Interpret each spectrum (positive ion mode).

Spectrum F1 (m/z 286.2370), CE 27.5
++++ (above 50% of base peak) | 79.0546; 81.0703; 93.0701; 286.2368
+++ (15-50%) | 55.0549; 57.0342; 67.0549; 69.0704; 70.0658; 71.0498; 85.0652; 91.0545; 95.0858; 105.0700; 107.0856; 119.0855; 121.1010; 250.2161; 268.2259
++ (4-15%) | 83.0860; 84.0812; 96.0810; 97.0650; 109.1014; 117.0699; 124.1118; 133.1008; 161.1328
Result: Composition C16H32NO3+; not identified further.
Assigned peaks: 55.0549 C4H7+; 57.0342 C3H5O+; 67.0549 C5H7+; 69.0704 C5H9+; 70.0658 C4H8N+; 71.0498 C4H7O+; 79.0546 C6H7+; 81.0703 C6H9+; 83.0860 C6H11+; 84.0812 C5H10N+; 85.0652 C5H9O+; 91.0545 C7H7+; 93.0701 C7H9+; 95.0858 C7H11+; 96.0810 C6H10N+; 97.0650 C6H9O+; 105.0700 C8H9+; 107.0856 C8H11+; 109.1014 C8H13+; 117.0699 C9H9+; 119.0855 C9H11+; 121.1010 C9H13+; 124.1118 C8H14N+; 133.1008 C10H13+; 250.2161 C16H28NO+; 268.2259 C16H30NO2+; 286.2368 C16H32NO3+ (precursor)

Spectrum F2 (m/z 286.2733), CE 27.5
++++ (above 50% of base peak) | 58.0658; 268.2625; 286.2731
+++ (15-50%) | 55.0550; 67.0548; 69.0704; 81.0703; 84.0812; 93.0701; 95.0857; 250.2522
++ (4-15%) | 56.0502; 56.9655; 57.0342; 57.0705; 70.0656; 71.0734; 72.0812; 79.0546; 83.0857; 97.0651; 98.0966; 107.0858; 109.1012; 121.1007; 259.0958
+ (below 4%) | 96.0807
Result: C17H36NO2+; most likely C17H35NO2 as [M+H]+. No structure assigned.
Assigned peaks: 55.0550 C4H7+; 56.0502 C3H6N+; 57.0342 C3H5O+; 57.0705 C4H9+; 58.0658 C3H8N+; 67.0548 C5H7+; 69.0704 C5H9+; 70.0656 C4H8N+; 72.0812 C4H10N+; 79.0546 C6H7+; 81.0703 C6H9+; 83.0857 C6H11+; 84.0812 C5H10N+; 93.0701 C7H9+; 95.0857 C7H11+; 96.0807 C6H10N+; 97.0651 C6H9O+; 98.0966 C6H12N+; 107.0858 C8H11+; 109.1012 C8H13+; 121.1007 C9H13+; 250.2522 C17H32N+; 268.2625 C17H34NO+; 286.2731 C17H36NO2+ (precursor)
Chance of each structure for C17H35NO2 [M+H]+: CC(O)CCCCCCCCC1CCC(O)C(C)N1C (in silico), p=0.07; CCC(O)CCCCCCCC1CCC(O)C(C)N1C (in silico), p=0.06; none of these, p=0.87

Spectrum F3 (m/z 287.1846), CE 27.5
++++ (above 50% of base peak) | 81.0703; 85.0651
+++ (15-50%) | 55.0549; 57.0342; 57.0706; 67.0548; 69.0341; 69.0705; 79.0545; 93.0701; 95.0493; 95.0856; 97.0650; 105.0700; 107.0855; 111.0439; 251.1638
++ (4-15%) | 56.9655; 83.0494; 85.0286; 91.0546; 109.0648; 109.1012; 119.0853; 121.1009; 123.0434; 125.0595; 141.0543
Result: Composition C15H27O5+; not identified further.
Assigned peaks: 55.0549 C4H7+; 57.0342 C3H5O+; 57.0706 C4H9+; 67.0548 C5H7+; 69.0341 C4H5O+; 69.0705 C5H9+; 79.0545 C6H7+; 81.0703 C6H9+; 83.0494 C5H7O+; 85.0286 C4H5O2+; 85.0651 C5H9O+; 91.0546 C7H7+; 93.0701 C7H9+; 95.0493 C6H7O+; 95.0856 C7H11+; 97.0650 C6H9O+; 105.0700 C8H9+; 107.0855 C8H11+; 109.0648 C7H9O+; 109.1012 C8H13+; 111.0439 C6H7O2+; 119.0853 C9H11+; 121.1009 C9H13+; 123.0434 C7H7O2+; 125.0595 C7H9O2+; 141.0543 C7H9O3+; 251.1638 C15H23O3+

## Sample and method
Source given for the study: Nerium oleander
MS platform: Q Exactive
Data set: Reference metabolome of Nerium oleander, several tissues, redundant spectra removed
